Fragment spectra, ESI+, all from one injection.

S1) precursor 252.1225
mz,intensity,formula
84.9600,4,
164.1068,6,C10H14NO+ loss of C3H4O3
192.1019,48,C11H14NO2+ loss of C2H4O2
200.9182,6,
206.1176,6,C12H16NO2+ loss of CH2O2
210.9506,11,
224.1284,13,C12H18NO3+ loss of CO
228.9143,12,
228.9589,3,
252.1227,100,C13H18NO4+ (precursor)
Annotation: C13H18NO4+; most likely C13H17NO4 as [M+H]+. No structure assigned. Confidence 0.95. Observed at 1.0 min.

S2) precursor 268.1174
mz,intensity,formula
136.9046,6,
152.1073,10,C9H14NO+ loss of C4H4O4
190.0860,100,C11H12NO2+ loss of C2H6O3
204.1028,34,C12H14NO2+ loss of CH2O2 + H2O
244.8857,9,
250.1073,95,C13H16NO4+ loss of H2O
251.1121,8,
268.1172,40,C13H18NO5+ (precursor)
Annotation: C13H18NO5+; most likely C13H17NO5 as [M+H]+. No structure assigned. Class: Carboxylic acids and derivatives. Confidence 0.99. Observed at 1.1 min.

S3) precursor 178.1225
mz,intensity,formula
58.0656,18,C3H8N+ loss of C8H8O
91.0542,13,C7H7+ loss of C4H9NO
113.9640,7,
119.0492,54,C8H7O+ loss of C3H9N
128.9507,11,
131.9742,14,
146.9614,8,
149.9849,6,
155.9747,11,
178.1226,100,C11H16NO+ (precursor)
Annotation: Composition C11H16NO+; not identified further. Confidence 0.99. Observed at 1.9 min.
Possible structures for C11H16NO [M]+ (probability): 30% (2-formylphenyl)methyl-trimethylazanium, C[N+](C)(C)Cc1ccccc1C=O; 27% (3-formylphenyl)methyl-trimethylazanium, C[N+](C)(C)Cc1cccc(C=O)c1; 10% trimethyl(phenacyl)azanium, C[N+](C)(C)CC(=O)c1ccccc1; 8% (4-formylphenyl)methyl-trimethylazanium, C[N+](C)(C)Cc1ccc(C=O)cc1; 25% not listed

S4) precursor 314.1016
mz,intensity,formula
149.0597,37,C9H9O2+ loss of C8H7NO3
238.0860,85,C15H12NO2+ loss of C2H4O3
239.0900,4,
270.1133,12,C16H16NO3+ loss of CO2
282.0751,58,C16H12NO4+ loss of CH4O
296.0910,100,C17H14NO4+ loss of H2O
297.0949,12,
314.1014,6,C17H16NO5+ (precursor)
Annotation: C17H16NO5+; most likely C17H15NO5 as [M+H]+. No structure assigned. Confidence 0.92. Observed at 2.1 min.

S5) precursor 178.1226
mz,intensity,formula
55.9348,3,
58.0656,16,C3H8N+ loss of C8H8O
91.0541,13,C7H7+ loss of C4H9NO
119.0492,43,C8H7O+ loss of C3H9N
128.9505,7,
131.9743,12,
146.9615,7,
149.9849,4,
155.9745,9,
178.1227,100,C11H16NO+ (precursor)
Annotation: Composition C11H16NO+; not identified further. Confidence 0.99. Observed at 2.3 min.
Possible structures for C11H16NO [M]+ (probability): 30% (2-formylphenyl)methyl-trimethylazanium, C[N+](C)(C)Cc1ccccc1C=O; 27% (3-formylphenyl)methyl-trimethylazanium, C[N+](C)(C)Cc1cccc(C=O)c1; 10% trimethyl(phenacyl)azanium, C[N+](C)(C)CC(=O)c1ccccc1; 8% (4-formylphenyl)methyl-trimethylazanium, C[N+](C)(C)Cc1ccc(C=O)cc1; 25% not listed

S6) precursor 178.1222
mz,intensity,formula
58.0655,20,C3H8N+ loss of C8H8O
91.0542,14,C7H7+ loss of C4H9NO
119.0491,53,C8H7O+ loss of C3H9N
128.9504,5,
131.9743,9,
135.9454,2,
146.9611,7,
149.9851,5,
155.9745,5,
178.1226,100,C11H16NO+ (precursor)
Annotation: Composition C11H16NO+; not identified further. Confidence 0.99. Observed at 2.4 min.
Possible structures for C11H16NO [M]+ (probability): 30% (2-formylphenyl)methyl-trimethylazanium, C[N+](C)(C)Cc1ccccc1C=O; 27% (3-formylphenyl)methyl-trimethylazanium, C[N+](C)(C)Cc1cccc(C=O)c1; 10% trimethyl(phenacyl)azanium, C[N+](C)(C)CC(=O)c1ccccc1; 8% (4-formylphenyl)methyl-trimethylazanium, C[N+](C)(C)Cc1ccc(C=O)cc1; 25% not listed

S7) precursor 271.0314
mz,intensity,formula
84.9596,9,
92.0494,15,C6H6N+ (*c1ccc(N)cc1)
108.0444,31,C6H6NO+ loss of C3H5N3OS2
110.0599,4,
156.0114,100,C6H6NO2S+ (*S(=O)(=O)c1ccc(N)cc1)
192.9105,13,
210.9211,6,
248.8997,11,
266.9111,5,
271.0317,8,C9H11N4O2S2+ (precursor)
Annotation: sulfamethizole, Cc1nnc(NS(=O)(=O)c2ccc(N)cc2)s1; C9H10N4O2S2, [M+H]+. No standard was run. Class: Benzene and substituted derivatives. Confidence 0.90. Observed at 2.7 min.
Possible structures for C9H10N4O2S2 [M+H]+ (probability): 90% sulfamethizole, Cc1nnc(NS(=O)(=O)c2ccc(N)cc2)s1; 10% not listed

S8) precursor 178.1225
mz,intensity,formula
55.9349,2,
58.0656,16,C3H8N+ loss of C8H8O
88.0216,4,
91.0542,12,C7H7+ loss of C4H9NO
119.0491,48,C8H7O+ loss of C3H9N
128.9507,6,
131.9742,7,
146.9613,5,
155.9745,8,
178.1226,100,C11H16NO+ (precursor)
Annotation: Composition C11H16NO+; not identified further. Confidence 1.00. Observed at 2.9 min.
Possible structures for C11H16NO [M]+ (probability): 28% (2-formylphenyl)methyl-trimethylazanium, C[N+](C)(C)Cc1ccccc1C=O; 17% trimethyl(phenacyl)azanium, C[N+](C)(C)CC(=O)c1ccccc1; 11% (3-formylphenyl)methyl-trimethylazanium, C[N+](C)(C)Cc1cccc(C=O)c1; 7% (4-formylphenyl)methyl-trimethylazanium, C[N+](C)(C)Cc1ccc(C=O)cc1; 37% not listed

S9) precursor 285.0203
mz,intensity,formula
92.0495,15,C6H6N+ loss of C4H4ClN3O2S
108.0444,35,C6H6NO+ loss of C4H4ClN3OS
110.0603,3,C6H8NO+ loss of C4H2ClN3OS
130.0166,5,C4H5ClN3+ loss of C6H5NO2S
156.0114,100,C6H6NO2S+ loss of C4H4ClN3
157.0150,4,
285.0212,14,C10H10ClN4O2S+ (precursor)
Annotation: Sulfachloropyridazine, C10H9ClN4O2S, [M+H]+, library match (level 2). SMILES Nc1ccc(S(=O)(=O)Nc2ccc(Cl)nn2)cc1 The isomer Sulfaclozine (Nc1ccc(S(=O)(=O)Nc2cncc(Cl)n2)cc1) fits about as well. Compound class: Benzenoids / Benzene and substituted derivatives. Observed at 3.0 min.

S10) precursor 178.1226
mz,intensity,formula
58.0656,21,C3H8N+ loss of C8H8O
91.0543,11,C7H7+ loss of C4H9NO
119.0492,45,C8H7O+ loss of C3H9N
128.9508,8,
131.9744,8,
141.9592,2,
146.9615,2,
149.9848,2,
155.9746,7,
178.1227,100,C11H16NO+ (precursor)
Annotation: Composition C11H16NO+; not identified further. Confidence 0.99. Observed at 3.1 min.
Possible structures for C11H16NO [M]+ (probability): 30% (2-formylphenyl)methyl-trimethylazanium, C[N+](C)(C)Cc1ccccc1C=O; 27% (3-formylphenyl)methyl-trimethylazanium, C[N+](C)(C)Cc1cccc(C=O)c1; 10% trimethyl(phenacyl)azanium, C[N+](C)(C)CC(=O)c1ccccc1; 8% (4-formylphenyl)methyl-trimethylazanium, C[N+](C)(C)Cc1ccc(C=O)cc1; 25% not listed

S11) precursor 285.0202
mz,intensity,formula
92.0494,14,C6H6N+ (*c1ccc(N)cc1)
108.0443,28,C6H6NO+ loss of C4H4ClN3OS
130.0167,3,
156.0113,100,C6H6NO2S+ (*S(=O)(=O)c1ccc(N)cc1)
285.0202,7,C10H10ClN4O2S+ (precursor)
Annotation: Sulfachloropyridazine, Nc1ccc(S(=O)(=O)Nc2ccc(Cl)nn2)cc1; C10H9ClN4O2S, [M+H]+. No standard was run. Class: Benzene and substituted derivatives. Confidence 0.91. Observed at 3.2 min.
Possible structures for C10H9ClN4O2S [M+H]+ (probability): 91% Sulfachloropyridazine, Nc1ccc(S(=O)(=O)Nc2ccc(Cl)nn2)cc1; 4% Sulfaclozine, Nc1ccc(S(=O)(=O)Nc2cncc(Cl)n2)cc1; 5% not listed

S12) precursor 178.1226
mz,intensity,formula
58.0656,20,C3H8N+ loss of C8H8O
88.0216,2,
91.0542,14,C7H7+ loss of C4H9NO
119.0491,52,C8H7O+ loss of C3H9N
128.9504,8,
131.9743,10,
146.9615,7,
149.9843,2,
155.9744,9,
178.1225,100,C11H16NO+ (precursor)
Annotation: Composition C11H16NO+; not identified further. Confidence 0.99. Observed at 3.3 min.
Possible structures for C11H16NO [M]+ (probability): 30% (2-formylphenyl)methyl-trimethylazanium, C[N+](C)(C)Cc1ccccc1C=O; 27% (3-formylphenyl)methyl-trimethylazanium, C[N+](C)(C)Cc1cccc(C=O)c1; 10% trimethyl(phenacyl)azanium, C[N+](C)(C)CC(=O)c1ccccc1; 8% (4-formylphenyl)methyl-trimethylazanium, C[N+](C)(C)Cc1ccc(C=O)cc1; 25% not listed

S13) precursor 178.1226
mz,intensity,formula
58.0655,22,C3H8N+ loss of C8H8O
91.0544,13,C7H7+ loss of C4H9NO
119.0492,53,C8H7O+ loss of C3H9N
120.0524,4,
128.9509,5,
131.9743,5,
146.9610,5,
149.9848,4,
155.9744,9,
178.1227,100,C11H16NO+ (precursor)
Annotation: Composition C11H16NO+; not identified further. Confidence 1.00. Observed at 3.4 min.
Possible structures for C11H16NO [M]+ (probability): 28% (2-formylphenyl)methyl-trimethylazanium, C[N+](C)(C)Cc1ccccc1C=O; 17% trimethyl(phenacyl)azanium, C[N+](C)(C)CC(=O)c1ccccc1; 11% (3-formylphenyl)methyl-trimethylazanium, C[N+](C)(C)Cc1cccc(C=O)c1; 7% (4-formylphenyl)methyl-trimethylazanium, C[N+](C)(C)Cc1ccc(C=O)cc1; 37% not listed

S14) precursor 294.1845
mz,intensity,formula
84.0808,23,C5H10N+
91.0541,16,C7H7+
105.0700,11,C8H9+ loss of C12H15NO
107.0490,21,C7H7O+ loss of C13H17N
117.0698,11,C9H9+ loss of C11H15NO
121.0647,16,C8H9O+ loss of C12H15N
133.0651,6,C9H9O+ loss of C11H15N
207.0801,8,C15H11O+ loss of C5H13N
249.1269,53,C18H17O+ loss of C2H7N
294.1846,100,C20H24NO+ (precursor)
Annotation: C20H24NO+; most likely C20H23NO as [M+H]+. No structure assigned. Class: Dibenzocycloheptenes. Confidence 0.98. Observed at 3.6 min.

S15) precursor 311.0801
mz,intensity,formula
92.0494,14,C6H6N+
108.0444,27,C6H6NO+
154.0610,3,C6H8N3O2+ loss of C6H7NO2S
155.0689,4,
156.0114,60,C6H6NO2S+ loss of C6H9N3O2
156.0768,68,C6H10N3O2+ loss of C6H5NO2S
173.0587,3,
218.0234,10,C6H8N3O4S+ loss of C6H7N
245.1031,17,C12H13N4O2+ loss of H2O2S
311.0800,100,C12H15N4O4S+ (precursor)
Annotation: Sulfadimethoxine, C12H14N4O4S, [M+H]+, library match (level 2). SMILES COc1cc(NS(=O)(=O)c2ccc(N)cc2)nc(OC)n1 The isomer Sulfadoxine (COc1ncnc(NS(=O)(=O)c2ccc(N)cc2)c1OC) fits about as well. (Benzenoids / Benzene and substituted derivatives). Observed at 3.8 min.

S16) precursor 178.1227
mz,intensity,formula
58.0656,17,C3H8N+ loss of C8H8O
88.0216,4,
91.0542,12,C7H7+ loss of C4H9NO
102.9483,2,
119.0492,50,C8H7O+ loss of C3H9N
128.9508,5,
131.9741,4,
146.9610,4,
155.9746,7,
178.1226,100,C11H16NO+ (precursor)
Annotation: Composition C11H16NO+; not identified further. Confidence 1.00. Observed at 3.8 min.
Possible structures for C11H16NO [M]+ (probability): 28% (2-formylphenyl)methyl-trimethylazanium, C[N+](C)(C)Cc1ccccc1C=O; 17% trimethyl(phenacyl)azanium, C[N+](C)(C)CC(=O)c1ccccc1; 11% (3-formylphenyl)methyl-trimethylazanium, C[N+](C)(C)Cc1cccc(C=O)c1; 7% (4-formylphenyl)methyl-trimethylazanium, C[N+](C)(C)Cc1ccc(C=O)cc1; 37% not listed

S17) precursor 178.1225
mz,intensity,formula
58.0655,21,C3H8N+ loss of C8H8O
88.0214,4,
91.0543,11,C7H7+ loss of C4H9NO
119.0492,48,C8H7O+ loss of C3H9N
128.9508,5,
131.9740,5,
146.9611,5,
155.9742,9,
178.1226,100,C11H16NO+ (precursor)
Annotation: Composition C11H16NO+; not identified further. Confidence 1.00. Observed at 4.0 min.
Possible structures for C11H16NO [M]+ (probability): 28% (2-formylphenyl)methyl-trimethylazanium, C[N+](C)(C)Cc1ccccc1C=O; 17% trimethyl(phenacyl)azanium, C[N+](C)(C)CC(=O)c1ccccc1; 11% (3-formylphenyl)methyl-trimethylazanium, C[N+](C)(C)Cc1cccc(C=O)c1; 7% (4-formylphenyl)methyl-trimethylazanium, C[N+](C)(C)Cc1ccc(C=O)cc1; 37% not listed

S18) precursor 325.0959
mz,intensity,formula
79.0542,5,C6H7+
106.0654,34,C7H8N+
122.0601,64,C7H8NO+
156.0767,78,C6H10N3O2+ loss of C7H7NO2S
157.0809,5,
170.0272,68,C7H8NO2S+ loss of C6H9N3O2
218.0236,6,C6H8N3O4S+ loss of C7H9N
222.8517,4,
259.1190,8,C13H15N4O2+ loss of H2O2S
325.0969,100,C13H17N4O4S+ (precursor)
Annotation: C13H17N4O4S+; most likely C13H16N4O4S as [M+H]+. No structure assigned. Class: Benzene and substituted derivatives. Confidence 1.00. Observed at 4.3 min.
Possible structures for C13H16N4O4S [M+H]+ (probability): 15% CNc1ccc(S(=O)(=O)Nc2cc(OC)nc(OC)n2)cc1 (in silico); 85% not listed

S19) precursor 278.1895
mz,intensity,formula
84.0808,10,C5H10N+ loss of C15H14
91.0542,38,C7H7+ benzyl/tropylium
105.0698,32,C8H9+ loss of C12H15N
117.0698,29,C9H9+ loss of C11H15N
155.0854,8,C12H11+ loss of C8H13N
191.0854,16,C15H11+ loss of C5H13N
205.1010,7,C16H13+ (*C=C1c2ccccc2CCc2ccccc21)
218.1090,7,C17H14+•
233.1323,44,C18H17+ loss of C2H7N
278.1897,100,C20H24N+ (precursor)
Annotation: Putatively Amitriptyline (C20H23N, [M+H]+): CN(C)CCC=C1c2ccccc2CCc2ccccc21 A positional isomer or stereoisomer could give the same spectrum. Observed at 4.3 min.

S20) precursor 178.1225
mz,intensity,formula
58.0655,23,C3H8N+ loss of C8H8O
59.0733,2,
88.0213,2,
91.0542,15,C7H7+ loss of C4H9NO
119.0491,51,C8H7O+ loss of C3H9N
120.0527,2,
128.9507,4,
146.9612,6,
155.9749,9,
178.1225,100,C11H16NO+ (precursor)
Annotation: Composition C11H16NO+; not identified further. Confidence 1.00. Observed at 4.4 min.
Possible structures for C11H16NO [M]+ (probability): 34% (3-formylphenyl)methyl-trimethylazanium, C[N+](C)(C)Cc1cccc(C=O)c1; 27% (2-formylphenyl)methyl-trimethylazanium, C[N+](C)(C)Cc1ccccc1C=O; 16% trimethyl(phenacyl)azanium, C[N+](C)(C)CC(=O)c1ccccc1; 4% (4-formylphenyl)methyl-trimethylazanium, C[N+](C)(C)Cc1ccc(C=O)cc1; 19% not listed

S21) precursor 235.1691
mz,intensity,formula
57.0704,12,C4H9+ loss of C11H14O2
67.8871,4,
90.9768,5,
99.9866,11,
117.9971,5,
179.1068,30,C11H15O2+ loss of C4H8
235.1694,100,C15H23O2+ (precursor)
Annotation: C15H23O2+; most likely C15H22O2 as [M+H]+. No structure assigned. Confidence 0.95. Observed at 4.5 min.
Possible structures for C15H22O2 [M+H]+ (probability): 34% 3,5-Ditert-butyl-4-hydroxybenzaldehyde, CC(C)(C)c1cc(C=O)cc(C(C)(C)C)c1O; 5% 3,5-Di-tert-butylsalicylaldehyde, CC(C)(C)c1cc(C=O)c(O)c(C(C)(C)C)c1; 61% not listed

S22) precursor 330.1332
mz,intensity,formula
284.0913,100,C16H14NO4+ loss of C2H6O
285.0938,5,
298.1054,18,C17H16NO4+ loss of CH4O
302.1014,78,C16H16NO5+ loss of C2H4
303.1044,3,
316.1181,9,C17H18NO5+ loss of CH2
Annotation: C18H20NO5+; most likely C18H19NO5 as [M+H]+. No structure assigned. Confidence 0.96. Observed at 4.5 min.

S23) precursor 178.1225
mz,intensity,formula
58.0656,20,C3H8N+ loss of C8H8O
88.0215,4,
91.0542,11,C7H7+ loss of C4H9NO
118.0861,2,
119.0491,46,C8H7O+ loss of C3H9N
120.0525,2,
128.9506,4,
146.9613,2,
155.9749,7,
178.1226,100,C11H16NO+ (precursor)
Annotation: Composition C11H16NO+; not identified further. Confidence 1.00. Observed at 4.5 min.
Possible structures for C11H16NO [M]+ (probability): 34% (3-formylphenyl)methyl-trimethylazanium, C[N+](C)(C)Cc1cccc(C=O)c1; 27% (2-formylphenyl)methyl-trimethylazanium, C[N+](C)(C)Cc1ccccc1C=O; 16% trimethyl(phenacyl)azanium, C[N+](C)(C)CC(=O)c1ccccc1; 4% (4-formylphenyl)methyl-trimethylazanium, C[N+](C)(C)Cc1ccc(C=O)cc1; 19% not listed

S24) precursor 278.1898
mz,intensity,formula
80.9479,7,
84.0808,8,C5H10N+ loss of C15H14
91.0542,34,C7H7+ benzyl/tropylium
105.0699,25,C8H9+ loss of C12H15N
117.0698,24,C9H9+ loss of C11H15N
155.0851,7,C12H11+ loss of C8H13N
191.0854,15,C15H11+ loss of C5H13N
218.1099,6,C17H14+•
233.1325,39,C18H17+ loss of C2H7N
278.1898,100,C20H24N+ (precursor)
Annotation: Neutral formula C20H23N ([M+H]+); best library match Amitriptyline, SMILES CN(C)CCC=C1c2ccccc2CCc2ccccc21. Regioisomers cannot be ruled out by MS2. Observed at 4.7 min.

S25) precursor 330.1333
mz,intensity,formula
80.9481,3,
90.9767,16,
91.0680,3,
108.8602,4,
190.7876,5,
237.9084,6,
240.8599,4,
284.0910,100,C16H14NO4+ loss of C2H6O
285.0954,8,
302.1017,81,C16H16NO5+ loss of C2H4
Annotation: C18H20NO5+; most likely C18H19NO5 as [M+H]+. No structure assigned. Confidence 0.96. Observed at 4.7 min.

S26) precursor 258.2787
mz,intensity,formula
55.0547,8,C4H7+
57.0703,6,C4H9+
69.0702,17,C5H9+ loss of C11H27NO
71.0857,5,C5H11+ loss of C11H25NO
83.0856,19,C6H11+ loss of C10H25NO
97.1011,15,C7H13+ loss of C9H23NO
111.1168,4,C8H15+ loss of C8H21NO
240.2684,100,C16H34N+ loss of H2O
241.2716,9,
258.2788,46,C16H36NO+ (precursor)
Annotation: C16H36NO+; most likely C16H35NO as [M+H]+. No structure assigned. Confidence 0.99. Observed at 4.7 min.
Possible structures for C16H35NO [M+H]+ (probability): 22% 1-aminohexadecan-2-ol, CCCCCCCCCCCCCCC(O)CN; 3% CCCCCCCCCCCCC(O)CCCN (in silico); 75% not listed

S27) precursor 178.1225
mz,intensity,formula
58.0656,19,C3H8N+ loss of C8H8O
88.0216,2,
91.0542,11,C7H7+ loss of C4H9NO
119.0492,47,C8H7O+ loss of C3H9N
128.9510,4,
146.9608,2,
155.9748,6,
178.1226,100,C11H16NO+ (precursor)
Annotation: Composition C11H16NO+; not identified further. Confidence 1.00. Observed at 4.7 min.
Possible structures for C11H16NO [M]+ (probability): 34% (3-formylphenyl)methyl-trimethylazanium, C[N+](C)(C)Cc1cccc(C=O)c1; 27% (2-formylphenyl)methyl-trimethylazanium, C[N+](C)(C)Cc1ccccc1C=O; 16% trimethyl(phenacyl)azanium, C[N+](C)(C)CC(=O)c1ccccc1; 4% (4-formylphenyl)methyl-trimethylazanium, C[N+](C)(C)Cc1ccc(C=O)cc1; 19% not listed

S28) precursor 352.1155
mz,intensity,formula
80.9479,4,
109.0670,3,
165.1048,3,
195.9449,3,
294.2887,3,
334.1049,16,C18H17NNaO4+ loss of H2O
352.1156,100,C18H19NNaO5+ (precursor)
Annotation: C18H19NNaO5+; most likely C18H19NO5 as [M+Na]+. No structure assigned. This ion alone may not settle the call. Confidence 0.91. Observed at 4.7 min.

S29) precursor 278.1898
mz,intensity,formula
80.9479,15,
84.0810,9,C5H10N+ loss of C15H14
91.0542,30,C7H7+ loss of C13H17N
105.0698,28,C8H9+ loss of C12H15N
117.0700,24,C9H9+ loss of C11H15N
155.0854,10,C12H11+ loss of C8H13N
191.0854,14,C15H11+ loss of C5H13N
218.1089,7,C17H14+•
233.1323,39,C18H17+ loss of C2H7N
278.1898,100,C20H24N+ (precursor)
Annotation: Composition C20H24N+; not identified further. Class: Dibenzocycloheptenes. Confidence 1.00. Observed at 4.8 min.

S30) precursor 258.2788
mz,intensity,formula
55.0547,5,C4H7+
57.0704,4,
69.0701,15,C5H9+ loss of C11H27NO
71.0860,4,
83.0857,22,C6H11+ loss of C10H25NO
97.1012,16,C7H13+ loss of C9H23NO
240.2686,100,C16H34N+ loss of H2O
241.2724,14,
258.2793,15,C16H36NO+ (precursor)
Annotation: C16H36NO+; most likely C16H35NO as [M+H]+. No structure assigned. Confidence 0.99. Observed at 4.9 min.
Possible structures for C16H35NO [M+H]+ (probability): 22% 1-aminohexadecan-2-ol, CCCCCCCCCCCCCCC(O)CN; 3% CCCCCCCCCCCCC(O)CCCN (in silico); 75% not listed

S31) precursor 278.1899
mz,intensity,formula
80.9481,21,
84.0808,7,C5H10N+ loss of C15H14
91.0542,30,C7H7+ loss of C13H17N
105.0698,25,C8H9+ loss of C12H15N
117.0700,26,C9H9+ loss of C11H15N
149.0233,11,
191.0854,14,C15H11+ loss of C5H13N
213.9234,8,
233.1326,36,C18H17+ loss of C2H7N
278.1900,100,C20H24N+ (precursor)
Annotation: Composition C20H24N+; not identified further. Class: Dibenzocycloheptenes. Confidence 1.00. Observed at 5.0 min.

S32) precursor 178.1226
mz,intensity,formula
58.0656,18,C3H8N+ loss of C8H8O
88.0215,4,
91.0541,13,C7H7+ loss of C4H9NO
119.0491,47,C8H7O+ loss of C3H9N
120.0523,2,
128.9506,4,
155.9747,8,
178.1226,100,C11H16NO+ (precursor)
Annotation: Composition C11H16NO+; not identified further. Confidence 1.00. Observed at 5.2 min.
Possible structures for C11H16NO [M]+ (probability): 34% (3-formylphenyl)methyl-trimethylazanium, C[N+](C)(C)Cc1cccc(C=O)c1; 27% (2-formylphenyl)methyl-trimethylazanium, C[N+](C)(C)Cc1ccccc1C=O; 16% trimethyl(phenacyl)azanium, C[N+](C)(C)CC(=O)c1ccccc1; 4% (4-formylphenyl)methyl-trimethylazanium, C[N+](C)(C)Cc1ccc(C=O)cc1; 19% not listed

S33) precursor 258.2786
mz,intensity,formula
55.0548,5,C4H7+
69.0701,6,C5H9+ loss of C11H27NO
71.9504,5,
83.0858,11,C6H11+ loss of C10H25NO
97.1012,11,C7H13+ loss of C9H23NO
99.1092,5,
204.0716,6,
240.2684,71,C16H34N+ loss of H2O
241.2722,6,
258.2788,100,C16H36NO+ (precursor)
Annotation: C16H36NO+; most likely C16H35NO as [M+H]+. No structure assigned. Confidence 0.98. Observed at 5.3 min.
Possible structures for C16H35NO [M+H]+ (probability): 22% 1-aminohexadecan-2-ol, CCCCCCCCCCCCCCC(O)CN; 3% CCCCCCCCCCCCC(O)CCCN (in silico); 75% not listed

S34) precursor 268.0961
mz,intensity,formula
184.1119,4,C13H14N+ loss of C3O3
212.1069,12,C14H14NO+ loss of C2O2
213.1104,1,
240.1015,1,C15H14NO2+ loss of CO
268.0964,100,C16H14NO3+ (precursor)
Annotation: Composition C16H14NO3+; not identified further. Class: Coumarins and derivatives. Confidence 0.99. Observed at 5.3 min.
Possible structures for C16H15NO4 [M+H-H2O]+ (probability): 30% Coumarin 343, O=C(O)c1cc2cc3c4c(c2oc1=O)CCCN4CCC3; 70% not listed

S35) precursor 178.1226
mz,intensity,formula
58.0655,19,C3H8N+ loss of C8H8O
88.0218,2,
91.0542,12,C7H7+ loss of C4H9NO
119.0491,51,C8H7O+ loss of C3H9N
128.9508,5,
155.9744,6,
178.1225,100,C11H16NO+ (precursor)
Annotation: Composition C11H16NO+; not identified further. Confidence 1.00. Observed at 5.6 min.
Possible structures for C11H16NO [M]+ (probability): 34% (3-formylphenyl)methyl-trimethylazanium, C[N+](C)(C)Cc1cccc(C=O)c1; 27% (2-formylphenyl)methyl-trimethylazanium, C[N+](C)(C)Cc1ccccc1C=O; 16% trimethyl(phenacyl)azanium, C[N+](C)(C)CC(=O)c1ccccc1; 4% (4-formylphenyl)methyl-trimethylazanium, C[N+](C)(C)Cc1ccc(C=O)cc1; 19% not listed

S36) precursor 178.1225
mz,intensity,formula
58.0656,20,C3H8N+ loss of C8H8O
88.0215,5,
91.0542,13,C7H7+ loss of C4H9NO
119.0491,50,C8H7O+ loss of C3H9N
120.0527,2,
128.9507,6,
155.9751,9,
178.1226,100,C11H16NO+ (precursor)
Annotation: Composition C11H16NO+; not identified further. Confidence 1.00. Observed at 5.8 min.
Possible structures for C11H16NO [M]+ (probability): 34% (3-formylphenyl)methyl-trimethylazanium, C[N+](C)(C)Cc1cccc(C=O)c1; 27% (2-formylphenyl)methyl-trimethylazanium, C[N+](C)(C)Cc1ccccc1C=O; 16% trimethyl(phenacyl)azanium, C[N+](C)(C)CC(=O)c1ccccc1; 4% (4-formylphenyl)methyl-trimethylazanium, C[N+](C)(C)Cc1ccc(C=O)cc1; 19% not listed

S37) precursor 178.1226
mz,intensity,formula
58.0656,21,C3H8N+ loss of C8H8O
59.0733,1,
88.0214,4,
91.0541,12,C7H7+ loss of C4H9NO
119.0492,48,C8H7O+ loss of C3H9N
128.9510,7,
146.9614,4,
155.9747,9,
178.1227,100,C11H16NO+ (precursor)
Annotation: Composition C11H16NO+; not identified further. Confidence 1.00. Observed at 5.9 min.
Possible structures for C11H16NO [M]+ (probability): 34% (3-formylphenyl)methyl-trimethylazanium, C[N+](C)(C)Cc1cccc(C=O)c1; 27% (2-formylphenyl)methyl-trimethylazanium, C[N+](C)(C)Cc1ccccc1C=O; 16% trimethyl(phenacyl)azanium, C[N+](C)(C)CC(=O)c1ccccc1; 4% (4-formylphenyl)methyl-trimethylazanium, C[N+](C)(C)Cc1ccc(C=O)cc1; 19% not listed

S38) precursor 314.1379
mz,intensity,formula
149.0592,6,C9H9O2+ loss of C9H11NO2
268.0965,100,C16H14NO3+ loss of C2H6O
269.1002,9,
286.1069,50,C16H16NO4+ loss of C2H4
287.1099,4,
Annotation: Coumarin 314, CCOC(=O)c1cc2cc3c4c(c2oc1=O)CCCN4CCC3; C18H19NO4, [M+H]+. No standard was run. Class: Coumarins and derivatives. Confidence 0.95. Observed at 6.0 min.
Possible structures for C18H19NO4 [M+H]+ (probability): 95% Coumarin 314, CCOC(=O)c1cc2cc3c4c(c2oc1=O)CCCN4CCC3; 5% not listed

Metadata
Mass spectrometer: Q Exactive
Preparation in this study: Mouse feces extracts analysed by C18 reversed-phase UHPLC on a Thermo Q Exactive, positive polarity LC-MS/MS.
Sample: run type: standard
Dataset: SEED - Fpr1
